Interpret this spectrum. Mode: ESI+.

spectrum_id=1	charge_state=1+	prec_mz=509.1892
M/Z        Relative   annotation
136.0472   4.05
138.0534   4.82
151.0336   8.45
189.0737   3.70
191.0649   6.27
209.1243   4.75
211.1245   4.32
226.0898   5.90
256.1440   9.34
268.0884   10.86
270.9778   4.61
279.0031   8.21
283.1205   100.00
284.1191   24.79
286.9047   9.44
293.1384   3.74
296.1309   4.63
298.8398   4.68
299.1205   6.05
311.1602   7.31
322.8750   6.75
336.1471   17.04
366.1027   4.62       C15H14F2N5O4+
366.8468   18.59
388.1751   6.37
402.8314   7.36
479.2204   3.68
483.1410   4.29
//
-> C21H24F3N8O4+ fits the precursor and fragments; [M+H]+ of C21H23F3N8O4. Structure not assigned. Retention time: 17.5 min.

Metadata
Listed for the study as a whole: Human, Rat, Mouse, Monkey
Instrument: 6530 QTOF/MS
Sample: time: 4 h; material: liver microsomes
Dataset: sildenafil citrate in vitro metabolism data at human, rat, mouse, monkey, dog microsome
